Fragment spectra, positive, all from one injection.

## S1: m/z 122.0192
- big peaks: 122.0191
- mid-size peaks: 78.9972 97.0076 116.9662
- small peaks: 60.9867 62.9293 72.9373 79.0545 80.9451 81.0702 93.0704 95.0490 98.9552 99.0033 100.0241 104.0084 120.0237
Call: No annotation. Elutes at 154 s.

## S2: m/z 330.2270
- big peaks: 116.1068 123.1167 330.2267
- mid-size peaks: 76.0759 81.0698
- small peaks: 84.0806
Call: Likely formula C17H31NO5 ([M+H]+, ion C17H32NO5+). Likely class: Fatty Acyls. Elutes at 155 s.
Peak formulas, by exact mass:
330.2267 = C17H32NO5+ (precursor)
123.1167 = C9H15+
116.1068 = C6H14NO+
81.0698 = C6H9+
76.0759 = C3H10NO+
Candidates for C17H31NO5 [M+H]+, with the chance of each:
COCCN1C(C)(C)CC(OC(=O)CCCC(=O)O)CC1(C)C (in silico): 0.09
COCCN1C(C)(C)CC(OC(=O)CCC(=O)OC)CC1(C)C (in silico): 0.06
other: 0.85

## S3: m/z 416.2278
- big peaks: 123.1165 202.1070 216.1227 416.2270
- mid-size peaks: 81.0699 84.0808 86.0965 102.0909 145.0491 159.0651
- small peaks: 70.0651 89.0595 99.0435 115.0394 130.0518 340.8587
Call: Likely formula C20H33NO8 ([M+H]+, ion C20H34NO8+). Elutes at 159 s.
Peak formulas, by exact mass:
416.2270 = C20H34NO8+ (precursor)
216.1227 = C10H18NO4+
202.1070 = C9H16NO4+
159.0651 = C7H11O4+
145.0491 = C6H9O4+
123.1165 = C9H15+
102.0909 = C5H12NO+
86.0965 = C5H12N+
84.0808 = C5H10N+
81.0699 = C6H9+
70.0651 = C4H8N+
Candidates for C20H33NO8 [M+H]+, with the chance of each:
COC(=O)CCC(=O)OC1CC(C)(C)N(CCOC(=O)CCC(=O)O)C(C)(C)C1 (in silico): 0.21
other: 0.79

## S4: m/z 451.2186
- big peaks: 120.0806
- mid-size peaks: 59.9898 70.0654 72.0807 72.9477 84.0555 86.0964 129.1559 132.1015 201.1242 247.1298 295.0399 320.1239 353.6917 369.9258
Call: Likely formula C21H30N4O7 ([M+H]+, ion C21H31N4O7+). Likely class: Polypeptides. Elutes at 169 s.
Peak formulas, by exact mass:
320.1239 = C15H18N3O5+
132.1015 = C6H14NO2+
120.0806 = C8H10N+
86.0964 = C5H12N+
84.0555 = C3H6N3+
72.0807 = C4H10N+
70.0654 = C4H8N+
Candidates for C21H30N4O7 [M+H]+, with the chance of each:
CCC(C)C(NC(=O)C(CC(=O)O)NC(=O)CNC(=O)C(N)Cc1ccccc1)C(=O)O (in silico): 0.12
CC(C)CC(NC(=O)C(CC(=O)O)NC(=O)CNC(=O)C(N)Cc1ccccc1)C(=O)O (in silico): 0.03
other: 0.85

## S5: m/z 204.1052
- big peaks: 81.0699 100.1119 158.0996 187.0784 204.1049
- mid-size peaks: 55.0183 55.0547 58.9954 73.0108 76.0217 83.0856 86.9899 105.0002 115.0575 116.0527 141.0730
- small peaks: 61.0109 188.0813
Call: The ion is C9H18NO2S+. Likely class: Carboxylic acids and derivatives. Elutes at 171 s.
Peak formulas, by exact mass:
204.1049 = C9H18NO2S+ (precursor)
187.0784 = C9H15O2S+
158.0996 = C8H16NS+
141.0730 = C8H13S+
116.0527 = C5H10NS+
115.0575 = C6H11S+
105.0002 = C3H5O2S+
100.1119 = C6H14N+
86.9899 = C3H3OS+
83.0856 = C6H11+
81.0699 = C6H9+
76.0217 = C2H6NS+
73.0108 = C3H5S+
61.0109 = C2H5S+
58.9954 = C2H3S+
55.0547 = C4H7+
55.0183 = C3H3O+

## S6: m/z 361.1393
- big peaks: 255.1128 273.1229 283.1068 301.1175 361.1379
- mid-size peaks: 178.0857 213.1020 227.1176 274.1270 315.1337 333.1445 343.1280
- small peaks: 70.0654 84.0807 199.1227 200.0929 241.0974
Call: Likely formula C18H20N2O6 ([M+H]+, ion C18H21N2O6+). Elutes at 172 s.
Peak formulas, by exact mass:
361.1379 = C18H21N2O6+ (precursor)
343.1280 = C18H19N2O5+
333.1445 = C17H21N2O5+
315.1337 = C17H19N2O4+
301.1175 = C16H17N2O4+
283.1068 = C16H15N2O3+
273.1229 = C15H17N2O3+
255.1128 = C15H15N2O2+
227.1176 = C14H15N2O+
213.1020 = C13H13N2O+
199.1227 = C13H15N2+
178.0857 = C10H12NO2+
70.0654 = C4H8N+
Candidates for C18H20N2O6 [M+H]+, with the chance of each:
CC1=C(CCC(=O)O)C(=Cc2[nH]c(C=O)c(C)c2CCC(=O)O)NC1=O (in silico): 0.09
Cc1c(-c2[nH]c(C=O)c(CCC(=O)O)c2C)[nH]c(C=O)c1CCC(=O)O (in silico): 0.03
Cc1c(C=O)[nH]c(-c2[nH]c(C=O)c(C)c2CCC(=O)O)c1CCC(=O)O (in silico): 0.03
other: 0.85

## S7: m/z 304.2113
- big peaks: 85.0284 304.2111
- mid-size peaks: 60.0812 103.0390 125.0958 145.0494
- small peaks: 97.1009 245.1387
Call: Lipid: CAR 8:0;O (C15H29NO5, [M+H]+). Elutes at 175 s.
Peak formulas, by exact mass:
304.2111 = C15H30NO5+ (precursor)
145.0494 = C6H9O4+
125.0958 = C8H13O+
103.0390 = C4H7O3+
97.1009 = C7H13+
85.0284 = C4H5O2+
60.0812 = C3H10N+

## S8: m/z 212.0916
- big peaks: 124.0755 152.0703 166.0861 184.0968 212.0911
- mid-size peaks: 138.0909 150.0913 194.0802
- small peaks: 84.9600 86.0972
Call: Likely formula C10H13NO4 ([M+H]+, ion C10H14NO4+). Elutes at 179 s.
Peak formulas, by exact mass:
212.0911 = C10H14NO4+ (precursor)
194.0802 = C10H12NO3+
184.0968 = C9H14NO3+
166.0861 = C9H12NO2+
152.0703 = C8H10NO2+
150.0913 = C9H12NO+
138.0909 = C8H12NO+
124.0755 = C7H10NO+

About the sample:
Source: Mus musculus
Mass spectrometer: Q Exactive
Preparation in this study: Organ samples extracted and analysed by untargeted LC-MS/MS on a Q Exactive, MS1 scan range m/z 100-1500.
Sex: female
Material: lung
Title: ABX 3D Mouse Plates 22-28
Tags: 3DMouse
